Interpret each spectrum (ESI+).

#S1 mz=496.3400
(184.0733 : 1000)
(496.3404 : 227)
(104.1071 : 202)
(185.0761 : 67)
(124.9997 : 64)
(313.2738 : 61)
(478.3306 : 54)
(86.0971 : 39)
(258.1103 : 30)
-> lysophosphatidylcholine; LPC 16:0; C24H50NO7P; [M+H]+. RT 421 s.
Annotated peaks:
  496.3404 precursor
  478.3306 C24H49NO6P+ loss of H2O
  313.2738 C19H37O3+
  184.0733 C5H15NO4P+
  124.9997 C2H6O4P+
  104.1071 C5H14NO+

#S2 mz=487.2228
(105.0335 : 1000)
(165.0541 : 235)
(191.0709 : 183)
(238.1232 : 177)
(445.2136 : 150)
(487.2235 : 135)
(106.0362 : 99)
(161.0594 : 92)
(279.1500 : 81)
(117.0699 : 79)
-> Ion C29H31N2O5+, likely [M+H]+ of C29H30N2O5; structure open. Likely class: Benzodioxoles. RT 369 s.
Structure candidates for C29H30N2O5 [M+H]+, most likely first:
  Chrysosporazine D, COc1cc(CC2CN(C(C)=O)C(Cc3ccccc3)CN2C(=O)c2ccccc2)cc2c1OCO2 0.45
  Chrysosporazine U, COc1cc(CC2CN(C(=O)c3ccccc3)C(Cc3ccccc3)CN2C(C)=O)cc2c1OCO2 0.21
  other 0.34
Annotated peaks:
  487.2235 precursor
  445.2136 C27H29N2O4+ loss of C2H2O
  279.1500 C18H19N2O+
  238.1232 C16H16NO+
  191.0709 C11H11O3+
  165.0541 C9H9O3+
  161.0594 C10H9O2+
  117.0699 C9H9+
  105.0335 C7H5O+

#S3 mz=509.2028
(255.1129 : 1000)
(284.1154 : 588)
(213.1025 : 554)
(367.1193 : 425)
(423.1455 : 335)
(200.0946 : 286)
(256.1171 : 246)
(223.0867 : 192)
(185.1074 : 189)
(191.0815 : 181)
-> Ion C26H29N4O7+, likely [M+H]+ of C26H28N4O7; structure open. RT 346 s.
Structure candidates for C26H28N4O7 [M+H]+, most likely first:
  COC(=O)C(CC1(O)c2ccccc2N2C(=O)C(C)(C)N(O)C21)n1c(C(C)O)nc2ccccc2c1=O (in silico) 0.22
  other 0.78
Annotated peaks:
  423.1455 C25H19N4O3+ loss of CH10O4
  367.1193 C24H17NO3+•
  284.1154 C16H16N2O3+•
  255.1129 C15H15N2O2+
  223.0867 C14H11N2O+
  213.1025 C13H13N2O+
  200.0946 C12H12N2O+•
  191.0815 C10H11N2O2+
  185.1074 C12H13N2+

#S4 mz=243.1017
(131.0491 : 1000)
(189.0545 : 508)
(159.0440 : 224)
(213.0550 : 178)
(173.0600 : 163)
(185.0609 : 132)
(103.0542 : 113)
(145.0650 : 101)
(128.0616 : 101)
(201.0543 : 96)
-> Composition C15H15O3+; not identified further. Likely class: Coumarins and derivatives. RT 414 s.
Annotated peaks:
  213.0550 C13H9O3+ loss of C2H6
  201.0543 C12H9O3+ loss of C3H6
  189.0545 C11H9O3+ loss of C4H6
  173.0600 C11H9O2+ loss of C4H6O
  159.0440 C10H7O2+ loss of C5H8O
  145.0650 C10H9O+ loss of C5H6O2
  131.0491 C9H7O+
  128.0616 C10H8+•
  103.0542 C8H7+

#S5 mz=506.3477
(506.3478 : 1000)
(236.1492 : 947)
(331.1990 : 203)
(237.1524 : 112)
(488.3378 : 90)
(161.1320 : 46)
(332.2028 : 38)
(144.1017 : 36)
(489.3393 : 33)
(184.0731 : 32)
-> Lipid: LDGTS 19:5 (C29H47NO6, [M+H]+). RT 415 s.
Annotated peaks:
  506.3478 precursor
  488.3378 C29H46NO5+ loss of H2O
  236.1492 C10H22NO5+
  161.1320 C12H17+

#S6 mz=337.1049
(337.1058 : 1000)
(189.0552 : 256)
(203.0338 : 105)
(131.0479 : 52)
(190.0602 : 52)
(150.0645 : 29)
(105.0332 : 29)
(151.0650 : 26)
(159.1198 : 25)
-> Composition C18H18NaO5+; not identified further. RT 391 s.
Annotated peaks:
  337.1058 precursor
  203.0338 C11H7O4+
  189.0552 C11H9O3+
  105.0332 C7H5O+

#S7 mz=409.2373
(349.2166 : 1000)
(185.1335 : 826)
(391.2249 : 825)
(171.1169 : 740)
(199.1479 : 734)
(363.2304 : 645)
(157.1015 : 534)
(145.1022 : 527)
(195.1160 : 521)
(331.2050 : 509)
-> Composition C26H33O4+; not identified further. RT 372 s.
Annotated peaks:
  349.2166 C24H29O2+ loss of C2H4O2
  331.2050 C24H27O+ loss of C2H6O3
  199.1479 C15H19+
  195.1160 C15H15+
  185.1335 C14H17+
  171.1169 C13H15+
  157.1015 C12H13+
  145.1022 C11H13+

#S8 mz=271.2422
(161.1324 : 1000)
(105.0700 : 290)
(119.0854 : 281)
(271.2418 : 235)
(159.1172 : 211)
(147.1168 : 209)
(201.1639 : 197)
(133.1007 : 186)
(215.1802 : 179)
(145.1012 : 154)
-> Composition C20H31+; not identified further. RT 468 s.
Annotated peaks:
  271.2418 precursor
  215.1802 C16H23+ loss of C4H8
  201.1639 C15H21+ loss of C5H10
  161.1324 C12H17+
  159.1172 C12H15+
  147.1168 C11H15+
  145.1012 C11H13+
  133.1007 C10H13+
  119.0854 C9H11+
  105.0700 C8H9+

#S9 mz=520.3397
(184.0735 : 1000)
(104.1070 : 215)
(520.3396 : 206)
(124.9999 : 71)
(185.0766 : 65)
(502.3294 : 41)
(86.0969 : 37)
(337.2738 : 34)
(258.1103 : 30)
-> LPC 18:2, C26H50NO7P, [M+H]+; lysophosphatidylcholine by its class-specific fragments. RT 409 s.
Annotated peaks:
  520.3396 precursor
  502.3294 C26H49NO6P+ loss of H2O
  184.0735 C5H15NO4P+
  124.9999 C2H6O4P+
  104.1070 C5H14NO+

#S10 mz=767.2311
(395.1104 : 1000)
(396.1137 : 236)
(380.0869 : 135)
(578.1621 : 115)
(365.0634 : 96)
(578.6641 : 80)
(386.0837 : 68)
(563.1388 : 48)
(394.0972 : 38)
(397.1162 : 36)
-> Composition C40H40NaO14+; not identified further. RT 363 s.
Annotated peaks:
  395.1104 C20H20NaO7+
  380.0869 C19H17NaO7+•
  365.0634 C18H14NaO7+

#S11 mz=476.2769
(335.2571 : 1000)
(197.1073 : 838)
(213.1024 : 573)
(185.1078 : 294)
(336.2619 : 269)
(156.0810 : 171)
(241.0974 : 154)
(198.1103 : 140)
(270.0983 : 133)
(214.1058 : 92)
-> lysophosphatidylethanolamine; LPE 18:3; C23H42NO7P; [M+H]+. RT 383 s.
Annotated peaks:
  335.2571 C21H35O3+
  156.0810 C11H10N+

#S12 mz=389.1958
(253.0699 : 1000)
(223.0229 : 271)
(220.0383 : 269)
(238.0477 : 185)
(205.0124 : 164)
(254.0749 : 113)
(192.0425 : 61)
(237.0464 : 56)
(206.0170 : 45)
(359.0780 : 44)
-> Ion C22H29O6+, likely [M+H]+ of C22H28O6; structure open. RT 475 s.
Annotated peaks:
  253.0699 C12H13O6+
  238.0477 C11H10O6+•
  223.0229 C10H7O6+

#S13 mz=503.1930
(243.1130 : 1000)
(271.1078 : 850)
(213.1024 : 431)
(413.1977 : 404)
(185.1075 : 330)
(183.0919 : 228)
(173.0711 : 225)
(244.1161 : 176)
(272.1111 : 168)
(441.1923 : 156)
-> Ion C27H27N4O6+, likely [M+H]+ of C27H26N4O6; structure open. RT 344 s.
Structure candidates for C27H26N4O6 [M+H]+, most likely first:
  CC(=O)OC(C)c1nc2ccccc2c(=O)n1C1CC2(OC1=O)c1ccccc1N1C(=O)C(C)(C)NC12 0.35
  other 0.65
Annotated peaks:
  441.1923 C26H25N4O3+ loss of CH2O3
  413.1977 C25H25N4O2+ loss of C2H2O4
  271.1078 C15H15N2O3+
  243.1130 C14H15N2O2+
  213.1024 C13H13N2O+
  185.1075 C12H13N2+
  183.0919 C12H11N2+
  173.0711 C10H9N2O+

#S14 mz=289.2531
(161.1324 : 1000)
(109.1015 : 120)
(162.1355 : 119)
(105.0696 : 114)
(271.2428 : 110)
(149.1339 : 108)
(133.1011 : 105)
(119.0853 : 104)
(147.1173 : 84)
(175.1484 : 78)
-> Composition C20H33O+; not identified further. RT 469 s.
Annotated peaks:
  271.2428 C20H31+ loss of H2O
  175.1484 C13H19+
  161.1324 C12H17+
  147.1173 C11H15+
  133.1011 C10H13+
  119.0853 C9H11+
  109.1015 C8H13+
  105.0696 C8H9+

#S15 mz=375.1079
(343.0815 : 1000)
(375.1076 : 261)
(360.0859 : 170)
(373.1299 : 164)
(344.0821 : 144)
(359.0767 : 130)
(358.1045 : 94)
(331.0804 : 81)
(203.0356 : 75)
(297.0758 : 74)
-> Ion C19H19O8+, likely [M+H]+ of C19H18O8; structure open. RT 370 s.
Annotated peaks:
  375.1076 precursor
  359.0767 C18H15O8+ loss of CH4
  343.0815 C18H15O7+ loss of CH4O
  331.0804 C17H15O7+ loss of C2H4O
  297.0758 C17H13O5+ loss of C2H6O3

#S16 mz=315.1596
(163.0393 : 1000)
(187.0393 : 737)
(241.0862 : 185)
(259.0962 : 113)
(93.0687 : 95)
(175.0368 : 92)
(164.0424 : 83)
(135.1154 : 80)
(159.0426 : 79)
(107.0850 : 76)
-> Composition C19H23O4+; not identified further. RT 365 s.
Structure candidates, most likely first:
  CC(=CCOc1ccc2ccc(=O)oc2c1)CCC1OC1(C)C as [M+H]+ 0.06
  Marmin, CC(=CCOc1ccc2ccc(=O)oc2c1)CCC(O)C(C)(C)O as [M+H-H2O]+ 0.06
  C=C(C)C(O)CCC(C)=CCOc1ccc2ccc(=O)oc2c1 as [M+H]+ 0.06
  7-(8-hydroxy-3,7-dimethylocta-2,6-dienoxy)chromen-2-one, CC(=CCCC(C)=CCOc1ccc2ccc(=O)oc2c1)CO as [M+H]+ 0.03
  other 0.79
Annotated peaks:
  259.0962 C15H15O4+ loss of C4H8
  241.0862 C15H13O3+ loss of C4H10O
  187.0393 C11H7O3+
  163.0393 C9H7O3+
  107.0850 C8H11+

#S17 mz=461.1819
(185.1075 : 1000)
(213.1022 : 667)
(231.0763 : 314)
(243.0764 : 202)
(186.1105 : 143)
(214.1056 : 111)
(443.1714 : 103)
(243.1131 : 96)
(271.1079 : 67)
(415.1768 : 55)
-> Ion C25H25N4O5+, likely [M+H]+ of C25H24N4O5; structure open. RT 342 s.
Annotated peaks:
  443.1714 C25H23N4O4+ loss of H2O
  415.1768 C24H23N4O3+ loss of CH2O2
  271.1079 C15H15N2O3+
  243.1131 C14H15N2O2+
  243.0764 C13H11N2O3+
  231.0763 C12H11N2O3+
  213.1022 C13H13N2O+
  185.1075 C12H13N2+

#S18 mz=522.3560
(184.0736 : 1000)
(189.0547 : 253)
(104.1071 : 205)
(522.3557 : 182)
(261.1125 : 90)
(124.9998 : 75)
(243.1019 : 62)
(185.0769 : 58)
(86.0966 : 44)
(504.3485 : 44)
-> Lipid: LPC 18:1 (C26H52NO7P, [M+H]+). RT 432 s.
Annotated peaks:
  522.3557 precursor
  261.1125 C15H17O4+
  243.1019 C15H15O3+
  189.0547 C11H9O3+
  184.0736 C5H15NO4P+
  124.9998 C2H6O4P+
  104.1071 C5H14NO+
  86.0966 C5H12N+

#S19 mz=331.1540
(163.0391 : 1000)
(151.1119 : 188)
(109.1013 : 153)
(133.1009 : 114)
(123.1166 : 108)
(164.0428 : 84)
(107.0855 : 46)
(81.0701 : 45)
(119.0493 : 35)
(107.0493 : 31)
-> Level 3: related to the [M+H]+ ion of 7-[(E)-3-methyl-4-(4-methyl-5-oxo-2H-furan-2-yl)but-2-enoxy]chromen-2-one, CC(=CCOc1ccc2ccc(=O)oc2c1)CC1C=C(C)C(=O)O1, with +H4 (+4.0313 Da). That gives C19H22O5 ([M+H]+). Probably four more hydrogens; the site is not known. Treat the relationship as a lead only. RT 337 s.
Annotated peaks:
  163.0391 C9H7O3+
  151.1119 C10H15O+
  133.1009 C10H13+
  123.1166 C9H15+
  119.0493 C8H7O+
  109.1013 C8H13+
  107.0855 C8H11+
  107.0493 C7H7O+
  81.0701 C6H9+

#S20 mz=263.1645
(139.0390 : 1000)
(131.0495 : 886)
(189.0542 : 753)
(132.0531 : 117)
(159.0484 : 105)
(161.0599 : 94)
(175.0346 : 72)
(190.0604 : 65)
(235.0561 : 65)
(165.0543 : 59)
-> Composition C16H23O3+; not identified further. RT 370 s.
Structure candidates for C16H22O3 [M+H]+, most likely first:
  CC(C)=CCCC(C)=CCc1c(O)cc(C)oc1=O 0.18
  other 0.82
Annotated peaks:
  165.0543 C9H9O3+ loss of C7H14
  161.0599 C10H9O2+
  139.0390 C7H7O3+
  131.0495 C9H7O+

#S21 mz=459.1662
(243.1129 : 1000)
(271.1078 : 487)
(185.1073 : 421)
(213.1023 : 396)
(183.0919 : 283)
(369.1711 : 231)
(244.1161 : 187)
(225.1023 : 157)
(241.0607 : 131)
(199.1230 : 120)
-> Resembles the [M+H-H2O]+ spectrum of Tryptoquivaline Q (CC1(C)NC2N(C1=O)c1ccccc1C2(O)CC(C(=O)O)n1cnc2ccccc2c1=O, m/z 417.1557); the precursor differs by +C2H2O. That gives C25H23N4O5+. The scaffold is a hypothesis. RT 353 s.
Annotated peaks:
  369.1711 C23H21N4O+ loss of C2H2O4
  271.1078 C15H15N2O3+
  243.1129 C14H15N2O2+
  225.1023 C14H13N2O+
  213.1023 C13H13N2O+
  199.1230 C13H15N2+
  185.1073 C12H13N2+
  183.0919 C12H11N2+

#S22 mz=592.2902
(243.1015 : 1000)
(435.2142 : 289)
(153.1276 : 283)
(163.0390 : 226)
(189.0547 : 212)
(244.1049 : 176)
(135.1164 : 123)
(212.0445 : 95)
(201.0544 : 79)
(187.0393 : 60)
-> Ion C34H42NO8+, likely [M+NH4]+ of C34H38O8; structure open. Another ion of the same compound would help confirm this. RT 451 s.
Annotated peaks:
  243.1015 C15H15O3+
  201.0544 C12H9O3+
  189.0547 C11H9O3+
  187.0393 C11H7O3+
  163.0390 C9H7O3+
  153.1276 C10H17O+
  135.1164 C10H15+

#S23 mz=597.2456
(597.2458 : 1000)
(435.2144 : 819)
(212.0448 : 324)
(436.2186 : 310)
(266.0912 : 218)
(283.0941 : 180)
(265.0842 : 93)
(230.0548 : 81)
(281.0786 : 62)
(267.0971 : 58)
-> Ion C34H38NaO8+, likely [M+Na]+ of C34H38O8; structure open. Likely class: Coumarins and derivatives. RT 452 s.
Annotated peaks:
  597.2458 precursor
  435.2144 C25H32NaO5+
  283.0941 C15H16NaO4+
  281.0786 C15H14NaO4+
  266.0912 C15H15NaO3+•
  265.0842 C15H14NaO3+
  212.0448 C11H9NaO3+•

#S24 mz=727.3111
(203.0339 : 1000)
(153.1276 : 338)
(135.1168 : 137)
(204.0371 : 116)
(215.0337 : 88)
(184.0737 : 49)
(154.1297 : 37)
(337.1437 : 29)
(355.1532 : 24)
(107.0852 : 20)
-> Composition C42H47O11+; not identified further. Likely class: Coumarins and derivatives. RT 478 s.
Annotated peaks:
  215.0337 C12H7O4+
  203.0339 C11H7O4+
  153.1276 C10H17O+
  135.1168 C10H15+

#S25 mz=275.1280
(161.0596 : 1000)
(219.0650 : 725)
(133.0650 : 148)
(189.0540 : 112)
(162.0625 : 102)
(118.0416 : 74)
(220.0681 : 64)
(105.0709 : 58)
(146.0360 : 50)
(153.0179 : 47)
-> Composition C16H19O4+; not identified further. RT 408 s.
Annotated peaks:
  219.0650 C12H11O4+ loss of C4H8
  189.0540 C11H9O3+ loss of C5H10O
  161.0596 C10H9O2+
  153.0179 C7H5O4+
  133.0650 C9H9O+
  105.0709 C8H9+

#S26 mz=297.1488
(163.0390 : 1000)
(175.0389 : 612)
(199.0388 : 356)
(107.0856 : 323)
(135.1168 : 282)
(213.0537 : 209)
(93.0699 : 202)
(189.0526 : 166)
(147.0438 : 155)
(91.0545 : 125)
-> Composition C19H21O3+; not identified further. RT 366 s.
Annotated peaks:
  213.0537 C13H9O3+ loss of C6H12
  199.0388 C12H7O3+ loss of C7H14
  175.0389 C10H7O3+
  163.0390 C9H7O3+
  147.0438 C9H7O2+
  135.1168 C10H15+
  107.0856 C8H11+
  93.0699 C7H9+
  91.0545 C7H7+

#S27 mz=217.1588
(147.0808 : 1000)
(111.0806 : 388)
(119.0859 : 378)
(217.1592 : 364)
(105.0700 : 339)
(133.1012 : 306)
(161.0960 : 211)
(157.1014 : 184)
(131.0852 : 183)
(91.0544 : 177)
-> Composition C15H21O+; not identified further. RT 395 s.
Annotated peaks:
  217.1592 precursor
  161.0960 C11H13O+ loss of C4H8
  157.1014 C12H13+ loss of C3H8O
  147.0808 C10H11O+ loss of C5H10
  133.1012 C10H13+ loss of C5H8O
  131.0852 C10H11+ loss of C5H10O
  119.0859 C9H11+ loss of C6H10O
  111.0806 C7H11O+
  105.0700 C8H9+
  91.0544 C7H7+

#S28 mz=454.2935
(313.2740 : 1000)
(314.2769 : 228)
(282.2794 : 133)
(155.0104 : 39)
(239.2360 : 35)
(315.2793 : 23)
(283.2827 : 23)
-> [M+H]+ of LPE 16:0, C21H44NO7P (rule-based lipid annotation). RT 418 s.
Annotated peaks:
  313.2740 C19H37O3+
  282.2794 C18H36NO+

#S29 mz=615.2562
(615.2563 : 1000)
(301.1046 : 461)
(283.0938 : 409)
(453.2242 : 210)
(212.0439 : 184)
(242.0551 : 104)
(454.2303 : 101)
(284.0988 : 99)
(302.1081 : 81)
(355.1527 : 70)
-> Ion C34H40NaO9+, likely [M+Na]+ of C34H40O9; structure open. RT 418 s.
Annotated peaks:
  615.2563 precursor
  453.2242 C25H34NaO6+
  355.1527 C19H24NaO5+
  301.1046 C15H18NaO5+
  283.0938 C15H16NaO4+
  242.0551 C12H11NaO4+•
  212.0439 C11H9NaO3+•

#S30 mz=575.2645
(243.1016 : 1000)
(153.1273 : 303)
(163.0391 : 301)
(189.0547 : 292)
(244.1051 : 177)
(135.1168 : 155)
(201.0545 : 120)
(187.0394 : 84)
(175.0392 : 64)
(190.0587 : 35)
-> Composition C34H39O8+; not identified further. Another ion of the same compound would help confirm this. RT 450 s.
Annotated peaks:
  243.1016 C15H15O3+
  201.0545 C12H9O3+
  189.0547 C11H9O3+
  187.0394 C11H7O3+
  175.0392 C10H7O3+
  163.0391 C9H7O3+
  153.1273 C10H17O+
  135.1168 C10H15+

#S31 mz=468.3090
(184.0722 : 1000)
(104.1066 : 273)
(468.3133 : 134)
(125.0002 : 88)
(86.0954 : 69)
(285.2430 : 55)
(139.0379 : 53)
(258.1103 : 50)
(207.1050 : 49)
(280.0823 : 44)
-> Fragments are those of a lysophosphatidylcholine. Mass fits LPC 14:0, C22H46NO7P, as [M+H]+. RT 386 s.
Annotated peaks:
  468.3133 precursor
  285.2430 C17H33O3+
  258.1103 C8H21NO6P+
  184.0722 C9H12O4+•
  125.0002 C2H6O4P+
  104.1066 C5H14NO+

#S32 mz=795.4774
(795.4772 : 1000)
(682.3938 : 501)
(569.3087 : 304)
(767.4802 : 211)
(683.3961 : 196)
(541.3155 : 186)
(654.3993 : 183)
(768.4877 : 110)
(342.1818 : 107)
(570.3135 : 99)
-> Ion C41H63N8O8+, likely [M+H]+ of C41H62N8O8; structure open. RT 365 s.
Structure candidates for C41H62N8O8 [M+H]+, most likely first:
  CC(C)CC1N=C(O)C(CC(C)C)N=C(O)C(CC(C)C)N=C(O)CN=C(O)CN=C(O)C(Cc2ccccc2)N=C(O)C2CCCN2C(=O)C2CCCN2C1=O 0.20
  CCC(C)C1N=C(O)C(CC(C)C)N=C(O)C(CC(C)C)N=C(O)CN=C(O)CN=C(O)C(Cc2ccccc2)N=C(O)C2CCCN2C(=O)C2CCCN2C1=O (in silico) 0.05
  CCC(C)C1N=C(O)C(CC(C)C)N=C(O)CN=C(O)CN=C(O)C(Cc2ccccc2)N=C(O)C2CCCN2C(=O)C2CCCN2C(=O)C(CC(C)C)N=C1O (in silico) 0.05
  CCC(C)C1N=C(O)CN=C(O)CN=C(O)C(Cc2ccccc2)N=C(O)C2CCCN2C(=O)C2CCCN2C(=O)C(CC(C)C)N=C(O)C(CC(C)C)N=C1O (in silico) 0.03
  other 0.67
Annotated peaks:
  795.4772 precursor
  767.4802 C40H63N8O7+ loss of CO
  569.3087 C29H41N6O6+
  541.3155 C32H45O7+
  342.1818 C19H24N3O3+

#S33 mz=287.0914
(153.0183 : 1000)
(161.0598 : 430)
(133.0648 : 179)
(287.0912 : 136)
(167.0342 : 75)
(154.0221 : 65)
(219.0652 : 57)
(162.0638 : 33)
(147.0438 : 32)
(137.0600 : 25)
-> Level 2: isosakuranetin | C16H14O5 | [M+H]+ | COc1ccc(C2CC(=O)c3c(O)cc(O)cc3O2)cc1. RT 343 s.
Annotated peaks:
  287.0912 precursor
  167.0342 C8H7O4+
  161.0598 C10H9O2+
  153.0183 C7H5O4+
  147.0438 C9H7O2+
  137.0600 C8H9O2+
  133.0648 C9H9O+

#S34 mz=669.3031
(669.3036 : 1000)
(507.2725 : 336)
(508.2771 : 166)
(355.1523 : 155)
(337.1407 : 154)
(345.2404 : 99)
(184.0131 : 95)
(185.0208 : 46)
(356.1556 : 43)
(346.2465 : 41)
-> Ion C38H46NaO9+, likely [M+Na]+ of C38H46O9; structure open. RT 447 s.
Structure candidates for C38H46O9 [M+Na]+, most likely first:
  CC(=CCOc1ccc2ccc(=O)oc2c1)CCC(OC(CCC(C)=CCOc1ccc2ccc(=O)oc2c1)C(C)(C)O)C(C)(C)O (in silico) 0.16
  other 0.84
Annotated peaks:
  669.3036 precursor
  355.1523 C19H24NaO5+
  345.2404 C20H34NaO3+
  337.1407 C19H22NaO4+
  185.0208 C9H6NaO3+
  184.0131 C9H5NaO3+•

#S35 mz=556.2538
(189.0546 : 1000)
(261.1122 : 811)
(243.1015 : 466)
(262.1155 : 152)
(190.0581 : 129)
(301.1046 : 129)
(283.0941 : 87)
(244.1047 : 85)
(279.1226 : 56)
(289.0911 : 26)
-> Ion C30H38NO9+, likely [M+NH4]+ of C30H34O9; structure open. Likely class: Coumarins and derivatives. RT 375 s.
Structure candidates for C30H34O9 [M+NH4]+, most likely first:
  COc1ccc2c(c1CC(O)C(C)(C)O)OC1(C=C2)OC(Cc2c(OC)ccc3ccc(=O)oc23)C(C)(C)O1 0.19
  COc1ccc2ccc(=O)oc2c1CC(OC(Cc1c(OC)ccc2ccc(=O)oc12)C(C)(C)O)C(C)(C)O (in silico) 0.14
  other 0.67
Annotated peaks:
  279.1226 C15H19O5+
  261.1122 C15H17O4+
  243.1015 C15H15O3+
  189.0546 C11H9O3+

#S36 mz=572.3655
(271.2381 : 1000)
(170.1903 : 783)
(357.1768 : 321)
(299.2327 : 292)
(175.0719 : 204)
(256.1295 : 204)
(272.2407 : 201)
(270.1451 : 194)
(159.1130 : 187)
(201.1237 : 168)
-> Ion C27H50N5O8+, likely [M+H]+ of C27H49N5O8; structure open. RT 349 s.
Annotated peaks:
  357.1768 C15H25N4O6+
  299.2327 C16H31N2O3+
  271.2381 C15H31N2O2+
  270.1451 C12H20N3O4+
  256.1295 C11H18N3O4+
  201.1237 C9H17N2O3+
  175.0719 C6H11N2O4+
  170.1903 C11H24N+
  159.1130 C7H15N2O2+

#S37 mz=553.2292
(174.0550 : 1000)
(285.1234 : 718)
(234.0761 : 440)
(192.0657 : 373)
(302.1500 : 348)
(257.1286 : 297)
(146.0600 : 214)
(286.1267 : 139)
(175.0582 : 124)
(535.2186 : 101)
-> Ion C28H33N4O8+, likely [M+H]+ of C28H32N4O8; structure open. RT 347 s.
Annotated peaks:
  535.2186 C28H31N4O7+ loss of H2O
  302.1500 C16H20N3O3+
  285.1234 C16H17N2O3+
  257.1286 C15H17N2O2+
  234.0761 C12H12NO4+
  192.0657 C10H10NO3+
  174.0550 C10H8NO2+
  146.0600 C9H8NO+

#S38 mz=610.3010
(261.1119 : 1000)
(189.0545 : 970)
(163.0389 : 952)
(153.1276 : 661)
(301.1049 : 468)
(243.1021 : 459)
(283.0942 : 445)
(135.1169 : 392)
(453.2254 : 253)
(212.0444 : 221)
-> Ion C34H44NO9+, likely [M+NH4]+ of C34H40O9; structure open. Another ion of the same compound would help confirm this. RT 418 s.
Annotated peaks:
  261.1119 C15H17O4+
  243.1021 C15H15O3+
  189.0545 C11H9O3+
  163.0389 C9H7O3+
  153.1276 C10H17O+
  135.1169 C10H15+

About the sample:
Source given for the study: food metagenome
MS platform: maXis
Material: mold of outer skin of polluted orange
Extract: ethanol
Method: dilution 1x
Project: GFOP - Food - Plate16 fruit/veg
